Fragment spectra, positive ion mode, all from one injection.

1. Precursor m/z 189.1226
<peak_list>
<pt Mz="60.0814" y="0.05" assignment="C3H10N+"/>
<pt Mz="70.0656" y="0.61" assignment="C4H8N+"/>
<pt Mz="72.0813" y="0.09" assignment="C4H10N+"/>
<pt Mz="84.0448" y="0.07" assignment="C4H6NO+"/>
<pt Mz="84.0811" y="0.12" assignment="C5H10N+"/>
<pt Mz="84.9601" y="0.05"/>
<pt Mz="112.0756" y="1.00" assignment="C6H10NO+"/>
<pt Mz="113.0791" y="0.04"/>
<pt Mz="129.1021" y="0.07" assignment="C6H13N2O+"/>
<pt Mz="130.0859" y="0.29" assignment="C6H12NO2+"/>
<pt Mz="144.1126" y="0.08"/>
<pt Mz="154.0851" y="0.05"/>
<pt Mz="172.0959" y="0.17" assignment="C8H14NO3+"/>
<pt Mz="189.1213" y="0.42" assignment="C8H17N2O3+ precursor"/>
</peak_list>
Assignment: Likely formula C8H16N2O3 ([M+H]+, ion C8H17N2O3+). Observed at 1.3 min.
Ranked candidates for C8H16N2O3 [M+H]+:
CC(=O)NCCCC(N)CC(=O)O, p=0.30
N-alpha-acetyllysine, CC(=O)NC(CCCCN)C(=O)O, p=0.11
other, p=0.59

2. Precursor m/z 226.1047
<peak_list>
<pt Mz="56.0498" y="0.09" assignment="C3H6N+"/>
<pt Mz="84.0811" y="0.44" assignment="C5H10N+"/>
<pt Mz="85.0648" y="0.07" assignment="C5H9O+"/>
<pt Mz="87.0442" y="0.15" assignment="C4H7O2+"/>
<pt Mz="90.9767" y="0.33"/>
<pt Mz="96.0444" y="0.21" assignment="C5H6NO+"/>
<pt Mz="102.0549" y="0.28" assignment="C4H8NO2+"/>
<pt Mz="112.0504" y="0.20"/>
<pt Mz="124.0390" y="0.18" assignment="C6H6NO2+"/>
<pt Mz="130.0857" y="0.16" assignment="C6H12NO2+"/>
<pt Mz="140.0703" y="0.25" assignment="C7H10NO2+"/>
<pt Mz="167.0309" y="0.18" assignment="C6H8NaO4+"/>
<pt Mz="180.1008" y="0.08"/>
<pt Mz="226.1063" y="1.00" assignment="C9H17NNaO4+ precursor"/>
</peak_list>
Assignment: Ion formula C9H17NNaO4+; adduct and structure open. This ion alone may not settle the call. Observed at 1.3 min.

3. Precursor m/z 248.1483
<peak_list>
<pt Mz="60.0814" y="0.13" assignment="C3H10N+"/>
<pt Mz="72.0811" y="0.05" assignment="C4H10N+"/>
<pt Mz="85.0288" y="1.00" assignment="C4H5O2+"/>
<pt Mz="87.0444" y="0.17" assignment="C4H7O2+"/>
<pt Mz="103.0391" y="0.20" assignment="C4H7O3+"/>
<pt Mz="129.0031" y="0.14"/>
<pt Mz="143.0184" y="0.09"/>
<pt Mz="145.0491" y="0.04" assignment="C6H9O4+"/>
<pt Mz="147.0134" y="0.06"/>
<pt Mz="161.0954" y="0.04"/>
<pt Mz="189.0237" y="0.11"/>
<pt Mz="189.0751" y="0.15" assignment="C8H13O5+"/>
<pt Mz="232.0363" y="0.04"/>
<pt Mz="248.1485" y="0.71" assignment="C11H22NO5+ precursor"/>
</peak_list>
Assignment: CAR 4:0;O, C11H21NO5, [M+H]+; acylcarnitine by its class-specific fragments. Only the carbons, unsaturation and extra oxygens of the chain are known. Observed at 1.4 min.

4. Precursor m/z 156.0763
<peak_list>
<pt Mz="74.0969" y="0.03"/>
<pt Mz="83.0607" y="0.03"/>
<pt Mz="93.0449" y="0.02"/>
<pt Mz="95.0605" y="0.06" assignment="C5H7N2+"/>
<pt Mz="110.0712" y="1.00" assignment="C5H8N3+"/>
<pt Mz="111.0552" y="0.06" assignment="C5H7N2O+"/>
<pt Mz="111.0745" y="0.04"/>
<pt Mz="156.0762" y="0.27" assignment="C6H10N3O2+ precursor"/>
</peak_list>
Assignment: Ion formula C6H10N3O2+; adduct and structure open. Likely class: Carboxylic acids and derivatives. Observed at 1.4 min.

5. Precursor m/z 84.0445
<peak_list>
<pt Mz="56.0502" y="0.27" assignment="C3H6N+"/>
<pt Mz="56.9654" y="0.01"/>
<pt Mz="57.0341" y="0.01"/>
<pt Mz="67.0549" y="0.02"/>
<pt Mz="72.0285" y="0.03"/>
<pt Mz="81.0336" y="0.01"/>
<pt Mz="84.0448" y="1.00" assignment="C4H6NO+ precursor"/>
</peak_list>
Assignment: Ion formula C4H6NO+; adduct and structure open. Possibly formed in the source. Observed at 1.4 min.

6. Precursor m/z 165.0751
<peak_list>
<pt Mz="57.0341" y="0.15" assignment="C3H5O+"/>
<pt Mz="61.0290" y="0.14" assignment="C2H5O2+"/>
<pt Mz="69.0340" y="1.00" assignment="C4H5O+"/>
<pt Mz="71.0496" y="0.08" assignment="C4H7O+"/>
<pt Mz="81.0338" y="0.10" assignment="C5H5O+"/>
<pt Mz="83.0495" y="0.37" assignment="C5H7O+"/>
<pt Mz="85.0287" y="0.34" assignment="C4H5O2+"/>
<pt Mz="87.0443" y="0.09" assignment="C4H7O2+"/>
<pt Mz="99.0442" y="0.19" assignment="C5H7O2+"/>
<pt Mz="100.0759" y="0.12"/>
<pt Mz="111.0441" y="0.21" assignment="C6H7O2+"/>
<pt Mz="129.0545" y="0.15" assignment="C6H9O3+"/>
<pt Mz="147.0647" y="0.21" assignment="C6H11O4+"/>
<pt Mz="165.0756" y="0.24" assignment="C6H13O5+ precursor"/>
</peak_list>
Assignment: Likely formula C6H12O5 ([M+H]+, ion C6H13O5+). Observed at 1.4 min.
Ranked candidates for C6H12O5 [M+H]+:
2-[(1R)-1,2-dihydroxyethyl]oxolane-3,4-diol, OCC(O)C1OCC(O)C1O, p=0.12
1,5-anhydro-glucitol, OCC1OCC(O)C(O)C1O, p=0.06
6-(hydroxymethyl)oxane-2,3,5-triol, OCC1OC(O)C(O)CC1O, p=0.04
Arabino-2-deoxyhexose, OCC1OC(O)CC(O)C1O, p=0.03
other, p=0.75

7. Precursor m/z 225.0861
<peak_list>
<pt Mz="56.0501" y="0.12" assignment="C3H6N+"/>
<pt Mz="74.0241" y="0.05" assignment="C2H4NO2+"/>
<pt Mz="74.0605" y="0.16" assignment="C3H8NO+"/>
<pt Mz="84.0446" y="0.03"/>
<pt Mz="86.0967" y="0.02"/>
<pt Mz="96.0445" y="0.03"/>
<pt Mz="102.0550" y="1.00" assignment="C4H8NO2+"/>
<pt Mz="103.0583" y="0.02"/>
<pt Mz="124.0390" y="0.48" assignment="C6H6NO2+"/>
<pt Mz="125.0419" y="0.02"/>
<pt Mz="149.0228" y="0.03"/>
<pt Mz="150.0260" y="0.06"/>
<pt Mz="180.1012" y="0.02"/>
<pt Mz="225.0863" y="0.23" assignment="C10H13N2O4+ precursor"/>
</peak_list>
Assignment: Ion formula C10H13N2O4+; adduct and structure open. Observed at 1.5 min.

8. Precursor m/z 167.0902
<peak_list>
<pt Mz="57.0342" y="0.32" assignment="C3H5O+"/>
<pt Mz="59.0498" y="0.30" assignment="C3H7O+"/>
<pt Mz="67.0548" y="1.00" assignment="C5H7+"/>
<pt Mz="69.0340" y="0.52" assignment="C4H5O+"/>
<pt Mz="71.0497" y="0.70" assignment="C4H7O+"/>
<pt Mz="73.0289" y="0.59" assignment="C3H5O2+"/>
<pt Mz="75.0445" y="0.36" assignment="C3H7O2+"/>
<pt Mz="83.0495" y="0.83" assignment="C5H7O+"/>
<pt Mz="85.0652" y="0.58" assignment="C5H9O+"/>
<pt Mz="87.0444" y="0.32" assignment="C4H7O2+"/>
<pt Mz="95.0494" y="0.59" assignment="C6H7O+"/>
<pt Mz="113.0597" y="0.73" assignment="C6H9O2+"/>
<pt Mz="131.0699" y="0.56" assignment="C6H11O3+"/>
<pt Mz="149.0225" y="0.41"/>
</peak_list>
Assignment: Likely formula C6H14O5 ([M+H]+, ion C6H15O5+). Observed at 1.5 min.
Ranked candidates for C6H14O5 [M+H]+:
Fucitol, CC(O)C(O)C(O)C(O)CO, p=0.10
hexane-1,2,3,4,6-pentol, OCCC(O)C(O)C(O)CO, p=0.09
3-deoxyhexitol, OCC(O)CC(O)C(O)CO, p=0.06
other, p=0.75

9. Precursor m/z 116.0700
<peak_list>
<pt Mz="69.0340" y="0.04" assignment="C4H5O+"/>
<pt Mz="70.0656" y="1.00" assignment="C4H8N+"/>
<pt Mz="71.0690" y="0.03"/>
<pt Mz="74.0241" y="0.04" assignment="C2H4NO2+"/>
<pt Mz="88.0760" y="0.13" assignment="C4H10NO+"/>
<pt Mz="116.0705" y="0.31" assignment="C5H10NO2+ precursor"/>
</peak_list>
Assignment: Ion formula C5H10NO2+; adduct and structure open. Possibly formed in the source. Observed at 1.5 min.

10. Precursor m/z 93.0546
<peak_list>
<pt Mz="57.0342" y="1.00" assignment="C3H5O+"/>
<pt Mz="75.0445" y="0.11" assignment="C3H7O2+"/>
<pt Mz="91.0546" y="0.03"/>
</peak_list>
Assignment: Ion formula C3H9O3+; adduct and structure open. This ion alone may not settle the call. Observed at 1.5 min.

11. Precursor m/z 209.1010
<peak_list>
<pt Mz="61.0292" y="0.16" assignment="C2H5O2+"/>
<pt Mz="69.0341" y="0.24" assignment="C4H5O+"/>
<pt Mz="73.0288" y="0.10" assignment="C3H5O2+"/>
<pt Mz="81.0339" y="0.11" assignment="C5H5O+"/>
<pt Mz="85.0288" y="1.00" assignment="C4H5O2+"/>
<pt Mz="97.0287" y="0.32" assignment="C5H5O2+"/>
<pt Mz="109.0285" y="0.10" assignment="C6H5O2+"/>
<pt Mz="111.0442" y="0.12" assignment="C6H7O2+"/>
<pt Mz="115.1231" y="0.10"/>
<pt Mz="127.0388" y="0.22" assignment="C6H7O3+"/>
<pt Mz="136.0755" y="0.12"/>
<pt Mz="139.0391" y="0.14" assignment="C7H7O3+"/>
<pt Mz="157.0497" y="0.11" assignment="C7H9O4+"/>
<pt Mz="175.0600" y="0.14" assignment="C7H11O5+"/>
</peak_list>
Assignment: Likely formula C8H16O6 ([M+H]+, ion C8H17O6+). Observed at 1.6 min.
Ranked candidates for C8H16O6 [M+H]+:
Eleutheroside C, CCOC1OC(CO)C(O)C(O)C1O, p=0.35
other, p=0.65

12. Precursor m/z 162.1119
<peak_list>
<pt Mz="60.0814" y="0.10" assignment="C3H10N+"/>
<pt Mz="61.0290" y="0.02" assignment="C2H5O2+"/>
<pt Mz="69.0340" y="0.07" assignment="C4H5O+"/>
<pt Mz="85.0287" y="0.20" assignment="C4H5O2+"/>
<pt Mz="89.0600" y="0.02" assignment="C4H9O2+"/>
<pt Mz="97.0286" y="0.04"/>
<pt Mz="98.0602" y="0.03" assignment="C5H8NO+"/>
<pt Mz="102.0552" y="0.02" assignment="C4H8NO2+"/>
<pt Mz="102.0914" y="0.04" assignment="C5H12NO+"/>
<pt Mz="103.0391" y="0.13" assignment="C4H7O3+"/>
<pt Mz="109.0285" y="0.02"/>
<pt Mz="116.0704" y="0.03" assignment="C5H10NO2+"/>
<pt Mz="127.0388" y="0.02"/>
<pt Mz="162.1120" y="1.00" assignment="C7H16NO3+ precursor"/>
</peak_list>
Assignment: Ion formula C7H16NO3+; adduct and structure open. Observed at 1.6 min.

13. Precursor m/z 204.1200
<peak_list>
<pt Mz="60.0813" y="0.16" assignment="C3H10N+"/>
<pt Mz="72.0807" y="0.02"/>
<pt Mz="72.9203" y="0.02"/>
<pt Mz="75.0375" y="0.02"/>
<pt Mz="85.0287" y="1.00" assignment="C4H5O2+"/>
<pt Mz="86.0325" y="0.02"/>
<pt Mz="94.9642" y="0.02"/>
<pt Mz="102.0375" y="0.06"/>
<pt Mz="102.0552" y="0.03"/>
<pt Mz="138.0552" y="0.05" assignment="C7H8NO2+"/>
<pt Mz="144.1023" y="0.04" assignment="C7H14NO2+"/>
<pt Mz="145.0494" y="0.12" assignment="C6H9O4+"/>
<pt Mz="149.0231" y="0.03"/>
<pt Mz="204.1225" y="0.81" assignment="C9H18NO4+ precursor"/>
</peak_list>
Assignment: Ion formula C9H18NO4+; adduct and structure open. Observed at 1.7 min.

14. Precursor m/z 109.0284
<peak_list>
<pt Mz="53.0393" y="0.15" assignment="C4H5+"/>
<pt Mz="67.0549" y="0.21"/>
<pt Mz="72.9378" y="0.13"/>
<pt Mz="79.0547" y="0.03"/>
<pt Mz="81.0340" y="1.00" assignment="C5H5O+"/>
<pt Mz="81.0702" y="0.12"/>
<pt Mz="82.0373" y="0.02"/>
<pt Mz="83.0610" y="0.02"/>
<pt Mz="87.0045" y="0.03"/>
<pt Mz="88.0048" y="0.02"/>
<pt Mz="90.9480" y="0.03"/>
<pt Mz="93.0449" y="0.02"/>
<pt Mz="109.0286" y="0.75" assignment="C6H5O2+ precursor"/>
</peak_list>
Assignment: Ion formula C6H5O2+; adduct and structure open. Observed at 1.7 min.
Ranked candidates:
5-Hydroxymethyl-2-furancarboxaldehyde, O=Cc1ccc(CO)o1 as [M+H-H2O]+, p=0.09
pyrylium-3-carbaldehyde, O=Cc1ccc[o+]c1 as [M]+, p=0.04
1,4-benzoquinone, O=C1C=CC(=O)C=C1 as [M+H]+, p=0.04
4-oxohexa-2,5-dienoic acid, C=CC(=O)C=CC(=O)O as [M+H-H2O]+, p=0.04
other, p=0.79

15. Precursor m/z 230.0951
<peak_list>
<pt Mz="60.0814" y="0.30" assignment="C3H10N+"/>
<pt Mz="85.0289" y="0.03"/>
<pt Mz="104.1069" y="0.03"/>
<pt Mz="127.0323" y="1.00" assignment="C5H7N2S+"/>
<pt Mz="128.0361" y="0.03"/>
<pt Mz="184.0632" y="0.09"/>
<pt Mz="186.1055" y="0.64" assignment="C8H16N3S+"/>
<pt Mz="187.1093" y="0.04"/>
<pt Mz="230.0950" y="0.13" assignment="C9H16N3O2S+ precursor"/>
</peak_list>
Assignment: Ion formula C9H16N3O2S+; adduct and structure open. Observed at 1.7 min.

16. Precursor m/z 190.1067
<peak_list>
<pt Mz="59.0496" y="0.03" assignment="C3H7O+"/>
<pt Mz="60.0814" y="0.40" assignment="C3H10N+"/>
<pt Mz="62.0607" y="0.08" assignment="C2H8NO+"/>
<pt Mz="84.0448" y="0.06" assignment="C4H6NO+"/>
<pt Mz="84.0811" y="0.13" assignment="C5H10N+"/>
<pt Mz="85.0288" y="0.20" assignment="C4H5O2+"/>
<pt Mz="112.0755" y="0.04" assignment="C6H10NO+"/>
<pt Mz="126.0911" y="0.15" assignment="C7H12NO+"/>
<pt Mz="128.0703" y="0.06" assignment="C6H10NO2+"/>
<pt Mz="130.0496" y="0.18" assignment="C5H8NO3+"/>
<pt Mz="131.0336" y="0.11" assignment="C5H7O4+"/>
<pt Mz="149.0229" y="0.12"/>
<pt Mz="174.0755" y="0.11" assignment="C7H12NO4+"/>
<pt Mz="190.1068" y="1.00" assignment="C8H16NO4+ precursor"/>
</peak_list>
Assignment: Ion formula C8H16NO4+; adduct and structure open. Observed at 1.7 min.

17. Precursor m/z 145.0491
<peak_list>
<pt Mz="57.0342" y="0.06" assignment="C3H5O+"/>
<pt Mz="61.0290" y="0.12" assignment="C2H5O2+"/>
<pt Mz="69.0340" y="0.45" assignment="C4H5O+"/>
<pt Mz="71.0496" y="0.06" assignment="C4H7O+"/>
<pt Mz="81.0339" y="0.13" assignment="C5H5O+"/>
<pt Mz="85.0288" y="1.00" assignment="C4H5O2+"/>
<pt Mz="97.0286" y="0.41" assignment="C5H5O2+"/>
<pt Mz="99.0443" y="0.11" assignment="C5H7O2+"/>
<pt Mz="100.0759" y="0.05"/>
<pt Mz="100.1122" y="0.04"/>
<pt Mz="109.0285" y="0.15" assignment="C6H5O2+"/>
<pt Mz="127.0388" y="0.10" assignment="C6H7O3+"/>
<pt Mz="128.0703" y="0.10"/>
<pt Mz="145.0493" y="0.05" assignment="C6H9O4+ precursor"/>
</peak_list>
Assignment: Ion formula C6H9O4+; adduct and structure open. Observed at 1.7 min.

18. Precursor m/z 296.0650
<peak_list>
<pt Mz="86.0968" y="0.17" assignment="C5H12N+"/>
<pt Mz="104.1072" y="1.00" assignment="C5H14NO+ choline"/>
<pt Mz="105.1106" y="0.03"/>
<pt Mz="114.0915" y="0.03"/>
<pt Mz="149.0233" y="0.03"/>
<pt Mz="174.9688" y="0.02"/>
<pt Mz="184.0630" y="0.04"/>
<pt Mz="236.9920" y="0.27" assignment="C5H11KO6P+"/>
<pt Mz="296.0651" y="0.12" assignment="C8H20KNO6P+ precursor"/>
</peak_list>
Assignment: Best structure, with high confidence: Glycero-3-phosphocholine, C[N+](C)(C)CCOP(=O)([O-])OCC(O)CO (C8H20NO6P, [M+K]+). Observed at 1.7 min.
Ranked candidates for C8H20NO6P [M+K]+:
Glycero-3-phosphocholine, C[N+](C)(C)CCOP(=O)([O-])OCC(O)CO, p=0.95
other, p=0.05

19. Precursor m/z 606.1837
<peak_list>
<pt Mz="60.0451" y="0.29" assignment="C2H6NO+"/>
<pt Mz="69.0340" y="0.05" assignment="C4H5O+"/>
<pt Mz="85.0288" y="0.54" assignment="C4H5O2+"/>
<pt Mz="88.0396" y="0.05" assignment="C3H6NO2+"/>
<pt Mz="97.0287" y="0.09" assignment="C5H5O2+"/>
<pt Mz="104.1071" y="1.00" assignment="C5H14NO+"/>
<pt Mz="105.1104" y="0.05"/>
<pt Mz="106.0500" y="0.50" assignment="C3H8NO3+"/>
<pt Mz="127.0387" y="0.24" assignment="C6H7O3+"/>
<pt Mz="141.0182" y="0.14" assignment="C6H5O4+"/>
<pt Mz="145.0493" y="0.22" assignment="C6H9O4+"/>
<pt Mz="163.0602" y="0.20" assignment="C6H11O5+"/>
<pt Mz="184.0633" y="0.10"/>
<pt Mz="258.1094" y="0.60" assignment="C12H18O6+•"/>
</peak_list>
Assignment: Ion formula C21H36NO19+; adduct and structure open. Observed at 1.7 min.

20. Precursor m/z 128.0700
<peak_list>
<pt Mz="55.0549" y="0.19" assignment="C4H7+"/>
<pt Mz="69.0340" y="0.12" assignment="C4H5O+"/>
<pt Mz="69.0703" y="0.06" assignment="C5H9+"/>
<pt Mz="71.0495" y="0.04" assignment="C4H7O+"/>
<pt Mz="82.0655" y="1.00" assignment="C5H8N+"/>
<pt Mz="83.0494" y="0.10" assignment="C5H7O+"/>
<pt Mz="83.0687" y="0.04"/>
<pt Mz="83.0859" y="0.07"/>
<pt Mz="85.0288" y="0.06" assignment="C4H5O2+"/>
<pt Mz="110.0318" y="0.04"/>
<pt Mz="128.0703" y="0.81" assignment="C6H10NO2+ precursor"/>
</peak_list>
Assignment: Ion formula C6H10NO2+; adduct and structure open. Observed at 1.8 min.

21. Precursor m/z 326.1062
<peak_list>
<pt Mz="55.0186" y="0.10" assignment="C3H3O+"/>
<pt Mz="69.0341" y="0.06" assignment="C4H5O+"/>
<pt Mz="83.0132" y="0.05" assignment="C4H3O2+"/>
<pt Mz="85.0288" y="0.56" assignment="C4H5O2+"/>
<pt Mz="86.0320" y="0.03"/>
<pt Mz="97.0286" y="0.07" assignment="C5H5O2+"/>
<pt Mz="98.9844" y="0.11"/>
<pt Mz="101.0234" y="0.02"/>
<pt Mz="109.0285" y="0.04"/>
<pt Mz="127.0390" y="0.07" assignment="C6H7O3+"/>
<pt Mz="129.0180" y="0.51" assignment="C5H5O4+"/>
<pt Mz="145.0490" y="0.03"/>
<pt Mz="147.0284" y="1.00" assignment="C5H7O5+"/>
<pt Mz="148.0316" y="0.03"/>
</peak_list>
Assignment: Likely formula C11H16O10 ([M+NH4]+, ion C11H20NO10+). Observed at 1.8 min.

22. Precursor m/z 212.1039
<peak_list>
<pt Mz="60.0814" y="0.15" assignment="C3H10N+"/>
<pt Mz="69.0340" y="0.23" assignment="C4H5O+"/>
<pt Mz="81.0339" y="0.22" assignment="C5H5O+"/>
<pt Mz="85.0289" y="0.13"/>
<pt Mz="86.0967" y="0.66" assignment="C5H12N+"/>
<pt Mz="89.0599" y="0.20"/>
<pt Mz="97.0289" y="0.11"/>
<pt Mz="105.0336" y="0.12" assignment="C7H5O+"/>
<pt Mz="124.9997" y="0.72" assignment="C2H6O4P+"/>
<pt Mz="149.0599" y="0.14"/>
<pt Mz="153.0308" y="0.30" assignment="C4H10O4P+"/>
<pt Mz="184.0731" y="0.27" assignment="C5H15NO4P+"/>
<pt Mz="195.1227" y="0.10"/>
<pt Mz="212.1047" y="1.00" assignment="C7H19NO4P+ precursor"/>
</peak_list>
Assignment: Ion formula C7H19NO4P+; adduct and structure open. Likely class: Organic phosphoric acids and derivatives. Observed at 1.8 min.
Ranked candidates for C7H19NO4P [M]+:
2-[ethoxy(hydroxy)phosphoryl]oxyethyl-trimethylazanium, CCOP(=O)(O)OCC[N+](C)(C)C, p=0.32
other, p=0.68

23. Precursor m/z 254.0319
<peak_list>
<pt Mz="69.0341" y="0.35" assignment="C4H5O+"/>
<pt Mz="73.0291" y="0.57" assignment="C3H5O2+"/>
<pt Mz="85.0288" y="0.29" assignment="C4H5O2+"/>
<pt Mz="90.9853" y="0.33" assignment="C2H3O2S+"/>
<pt Mz="101.0060" y="0.26" assignment="C4H5OS+"/>
<pt Mz="136.9906" y="0.28" assignment="C3H5O4S+"/>
<pt Mz="149.0262" y="0.22" assignment="C5H9O3S+"/>
<pt Mz="163.0062" y="0.23" assignment="C5H7O4S+"/>
<pt Mz="172.9904" y="0.23" assignment="C6H5O4S+"/>
<pt Mz="190.0166" y="1.00" assignment="C6H8NO4S+"/>
<pt Mz="191.0001" y="0.58" assignment="C6H7O5S+"/>
<pt Mz="225.0062" y="0.23" assignment="C6H9O7S+"/>
<pt Mz="237.0057" y="0.82" assignment="C7H9O7S+"/>
<pt Mz="254.0327" y="0.23" assignment="C7H12NO7S+ precursor"/>
</peak_list>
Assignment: Likely formula C7H11NO7S ([M+H]+, ion C7H12NO7S+). Observed at 1.8 min.
Ranked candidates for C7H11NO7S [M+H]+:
NC(CSC(C(=O)O)C(O)C(=O)O)C(=O)O (in silico), p=0.18
other, p=0.82

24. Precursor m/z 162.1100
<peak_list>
<pt Mz="55.0547" y="0.04" assignment="C4H7+"/>
<pt Mz="57.0704" y="0.07" assignment="C4H9+"/>
<pt Mz="60.0814" y="0.10" assignment="C3H10N+"/>
<pt Mz="61.0291" y="0.05" assignment="C2H5O2+"/>
<pt Mz="69.0341" y="0.19" assignment="C4H5O+"/>
<pt Mz="81.0338" y="0.05" assignment="C5H5O+"/>
<pt Mz="85.0288" y="0.52" assignment="C4H5O2+"/>
<pt Mz="89.0600" y="0.14" assignment="C4H9O2+"/>
<pt Mz="97.0285" y="0.12"/>
<pt Mz="99.0443" y="0.05" assignment="C5H7O2+"/>
<pt Mz="103.0392" y="0.13" assignment="C4H7O3+"/>
<pt Mz="109.0286" y="0.04"/>
<pt Mz="127.0387" y="0.05"/>
<pt Mz="162.1120" y="1.00" assignment="C7H16NO3+ precursor"/>
</peak_list>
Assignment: Ion formula C7H16NO3+; adduct and structure open. Observed at 1.8 min.

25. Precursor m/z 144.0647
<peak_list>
<pt Mz="55.0186" y="0.04"/>
<pt Mz="57.0342" y="0.06" assignment="C3H5O+"/>
<pt Mz="61.0291" y="0.10" assignment="C2H5O2+"/>
<pt Mz="69.0341" y="0.45" assignment="C4H5O+"/>
<pt Mz="71.0497" y="0.06" assignment="C4H7O+"/>
<pt Mz="81.0340" y="0.12" assignment="C5H5O+"/>
<pt Mz="85.0288" y="1.00" assignment="C4H5O2+"/>
<pt Mz="97.0286" y="0.38" assignment="C5H5O2+"/>
<pt Mz="97.1014" y="0.03"/>
<pt Mz="98.0603" y="0.03"/>
<pt Mz="99.0443" y="0.15" assignment="C5H7O2+"/>
<pt Mz="109.0285" y="0.15" assignment="C6H5O2+"/>
<pt Mz="127.0389" y="0.12" assignment="C6H7O3+"/>
<pt Mz="144.0653" y="0.05" assignment="C6H10NO3+ precursor"/>
</peak_list>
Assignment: Ion formula C6H10NO3+; adduct and structure open. Possibly formed in the source. Observed at 1.8 min.

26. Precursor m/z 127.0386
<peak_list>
<pt Mz="53.0393" y="0.06" assignment="C4H5+"/>
<pt Mz="55.0549" y="0.07" assignment="C4H7+"/>
<pt Mz="69.0341" y="0.85" assignment="C4H5O+"/>
<pt Mz="71.0497" y="0.06" assignment="C4H7O+"/>
<pt Mz="81.0339" y="0.67" assignment="C5H5O+"/>
<pt Mz="81.0704" y="0.16"/>
<pt Mz="82.0656" y="0.61"/>
<pt Mz="84.0812" y="0.05"/>
<pt Mz="97.0287" y="0.32" assignment="C5H5O2+"/>
<pt Mz="99.0443" y="0.11" assignment="C5H7O2+"/>
<pt Mz="109.0285" y="1.00" assignment="C6H5O2+"/>
<pt Mz="109.0652" y="0.06"/>
<pt Mz="109.1013" y="0.06"/>
<pt Mz="127.0389" y="0.27" assignment="C6H7O3+ precursor"/>
</peak_list>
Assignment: Ion formula C6H7O3+; adduct and structure open. Observed at 1.9 min.

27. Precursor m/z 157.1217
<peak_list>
<pt Mz="68.9976" y="0.48"/>
<pt Mz="69.0704" y="1.00" assignment="C5H9+"/>
<pt Mz="81.0701" y="0.38" assignment="C6H9+"/>
<pt Mz="93.0700" y="0.43" assignment="C7H9+"/>
<pt Mz="95.0860" y="0.31" assignment="C7H11+"/>
<pt Mz="97.0650" y="0.49" assignment="C6H9O+"/>
<pt Mz="97.1014" y="0.35" assignment="C7H13+"/>
<pt Mz="111.0076" y="0.68"/>
<pt Mz="111.0807" y="0.33" assignment="C7H11O+"/>
<pt Mz="111.9682" y="0.31"/>
<pt Mz="121.1010" y="0.34" assignment="C9H13+"/>
<pt Mz="139.0022" y="0.72"/>
<pt Mz="139.0751" y="0.31"/>
<pt Mz="139.1110" y="0.55" assignment="C9H15O+"/>
</peak_list>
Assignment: Likely formula C9H16O2 ([M+H]+, ion C9H17O2+). Observed at 1.9 min.
Ranked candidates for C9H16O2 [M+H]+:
Allyl hexanoate, C=CCOC(=O)CCCCC, p=0.05
Hept-trans-2-en-1-yl acetate, CCCCC=CCOC(C)=O, p=0.05
hex-2-en-1-yl propanoate, CCCC=CCOC(=O)CC, p=0.05
other, p=0.85

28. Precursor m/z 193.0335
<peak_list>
<pt Mz="59.0499" y="0.20" assignment="C3H7O+"/>
<pt Mz="68.9977" y="0.18" assignment="C3HO2+"/>
<pt Mz="69.0341" y="0.19" assignment="C4H5O+"/>
<pt Mz="85.0288" y="0.18" assignment="C4H5O2+"/>
<pt Mz="87.0444" y="0.17" assignment="C4H7O2+"/>
<pt Mz="90.9479" y="0.20"/>
<pt Mz="97.0287" y="0.16" assignment="C5H5O2+"/>
<pt Mz="111.0077" y="0.47" assignment="C5H3O3+"/>
<pt Mz="111.0440" y="0.17"/>
<pt Mz="118.9425" y="0.26"/>
<pt Mz="129.0181" y="1.00" assignment="C5H5O4+"/>
<pt Mz="139.0023" y="0.78"/>
<pt Mz="157.0128" y="0.21" assignment="C6H5O5+"/>
<pt Mz="164.9842" y="0.34"/>
</peak_list>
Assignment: Likely formula C6H8O7 ([M+H]+, ion C6H9O7+). Observed at 1.9 min.
Ranked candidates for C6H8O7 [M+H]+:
Citric acid, O=C(O)CC(O)(CC(=O)O)C(=O)O, p=0.17
2,3,4,5-tetrahydroxy-6-oxohex-2-enoic acid, O=CC(O)C(O)C(O)=C(O)C(=O)O, p=0.05
4,5-dehydro-glucuronic acid, O=C(O)C1=C(O)C(O)C(O)C(O)O1, p=0.04
other, p=0.74

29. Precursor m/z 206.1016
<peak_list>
<pt Mz="59.0497" y="0.19" assignment="C3H7O+"/>
<pt Mz="73.0653" y="1.00" assignment="C4H9O+"/>
<pt Mz="85.0286" y="0.13" assignment="C4H5O2+"/>
<pt Mz="87.0444" y="0.14" assignment="C4H7O2+"/>
<pt Mz="90.0553" y="0.19" assignment="C3H8NO2+"/>
<pt Mz="98.0239" y="0.11" assignment="C4H4NO2+"/>
<pt Mz="116.0342" y="0.27" assignment="C4H6NO3+"/>
<pt Mz="128.0706" y="0.15" assignment="C6H10NO2+"/>
<pt Mz="146.9721" y="0.11"/>
<pt Mz="149.0228" y="0.27"/>
<pt Mz="150.0263" y="0.19"/>
<pt Mz="170.0804" y="0.35" assignment="C8H12NO3+"/>
<pt Mz="188.0910" y="0.36" assignment="C8H14NO4+"/>
<pt Mz="206.1024" y="0.12" assignment="C8H16NO5+ precursor"/>
</peak_list>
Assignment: Likely formula C8H15NO5 ([M+H]+, ion C8H16NO5+). Observed at 2.0 min.

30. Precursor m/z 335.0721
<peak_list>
<pt Mz="69.0340" y="0.02"/>
<pt Mz="81.0339" y="0.18" assignment="C5H5O+"/>
<pt Mz="85.0288" y="0.02"/>
<pt Mz="97.0284" y="0.04" assignment="C5H5O2+"/>
<pt Mz="98.9844" y="1.00" assignment="H4O4P+"/>
<pt Mz="109.0285" y="0.13" assignment="C6H5O2+"/>
<pt Mz="124.0392" y="0.07"/>
<pt Mz="127.0389" y="0.04"/>
<pt Mz="132.9582" y="0.03"/>
<pt Mz="163.0596" y="0.07" assignment="C6H11O5+"/>
<pt Mz="173.0206" y="0.23" assignment="C3H10O6P+"/>
<pt Mz="212.9246" y="0.03"/>
<pt Mz="255.0163" y="0.04"/>
<pt Mz="261.0362" y="0.19" assignment="C6H14O9P+"/>
</peak_list>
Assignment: Likely formula C9H19O11P ([M+H]+, ion C9H20O11P+). Observed at 2.0 min.
Ranked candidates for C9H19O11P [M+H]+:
Glycerylphosphoinositol, O=P(O)(OCC(O)CO)OC1C(O)C(O)C(O)C(O)C1O, p=0.39
O=P(O)(OCC(O)CO)OC1OC(CO)C(O)C(O)C1O, p=0.04
O=P(O)(OC(CO)CO)OC1C(O)C(O)C(O)C(O)C1O (in silico), p=0.03
other, p=0.54

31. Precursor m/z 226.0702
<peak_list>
<pt Mz="61.0290" y="0.15" assignment="C2H5O2+"/>
<pt Mz="69.0340" y="0.19" assignment="C4H5O+"/>
<pt Mz="71.0133" y="0.33" assignment="C3H3O2+"/>
<pt Mz="85.0288" y="1.00" assignment="C4H5O2+"/>
<pt Mz="91.0392" y="0.10" assignment="C3H7O3+"/>
<pt Mz="97.0286" y="0.41" assignment="C5H5O2+"/>
<pt Mz="98.9844" y="0.09"/>
<pt Mz="103.0391" y="0.71" assignment="C4H7O3+"/>
<pt Mz="109.0282" y="0.09" assignment="C6H5O2+"/>
<pt Mz="124.0391" y="0.72" assignment="C6H6NO2+"/>
<pt Mz="127.0387" y="0.26" assignment="C6H7O3+"/>
<pt Mz="145.0491" y="0.39" assignment="C6H9O4+"/>
<pt Mz="163.0596" y="0.11"/>
<pt Mz="226.0704" y="0.70" assignment="C10H12NO5+ precursor"/>
</peak_list>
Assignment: Ion formula C10H12NO5+; adduct and structure open. Observed at 2.0 min.

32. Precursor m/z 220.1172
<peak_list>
<pt Mz="71.0497" y="0.24" assignment="C4H7O+"/>
<pt Mz="72.0451" y="0.22" assignment="C3H6NO+"/>
<pt Mz="81.0009" y="0.11"/>
<pt Mz="85.0651" y="0.09" assignment="C5H9O+"/>
<pt Mz="86.0604" y="0.67" assignment="C4H8NO+"/>
<pt Mz="87.0444" y="0.19" assignment="C4H7O2+"/>
<pt Mz="90.0553" y="1.00" assignment="C3H8NO2+"/>
<pt Mz="104.0706" y="0.08" assignment="C4H10NO2+"/>
<pt Mz="116.0344" y="0.21" assignment="C4H6NO3+"/>
<pt Mz="124.0756" y="0.09" assignment="C7H10NO+"/>
<pt Mz="167.0341" y="0.11"/>
<pt Mz="184.0965" y="0.40" assignment="C9H14NO3+"/>
<pt Mz="202.1068" y="0.90" assignment="C9H16NO4+"/>
<pt Mz="220.1169" y="0.51" assignment="C9H18NO5+ precursor"/>
</peak_list>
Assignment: Likely formula C9H17NO5 ([M+H]+, ion C9H18NO5+). Observed at 2.1 min.
Ranked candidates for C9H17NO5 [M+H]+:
pantothenic acid, CC(C)(CO)C(O)C(=O)NCCC(=O)O, p=0.13
other, p=0.87

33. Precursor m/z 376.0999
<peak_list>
<pt Mz="85.0288" y="0.11" assignment="C4H5O2+"/>
<pt Mz="97.0286" y="0.17" assignment="C5H5O2+"/>
<pt Mz="98.9843" y="0.28" assignment="H4O4P+"/>
<pt Mz="127.0389" y="0.05" assignment="C6H7O3+"/>
<pt Mz="136.0614" y="1.00" assignment="C5H6N5+"/>
<pt Mz="137.0650" y="0.03"/>
<pt Mz="145.0494" y="0.03"/>
</peak_list>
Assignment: Likely formula C12H18N5O7P ([M+H]+, ion C12H19N5O7P+). Observed at 2.1 min.

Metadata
The study covers: Bacteria, Fungi
Mass spectrometer: Q Exactive Plus
Setting: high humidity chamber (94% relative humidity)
Material: building material coupon swab
Study: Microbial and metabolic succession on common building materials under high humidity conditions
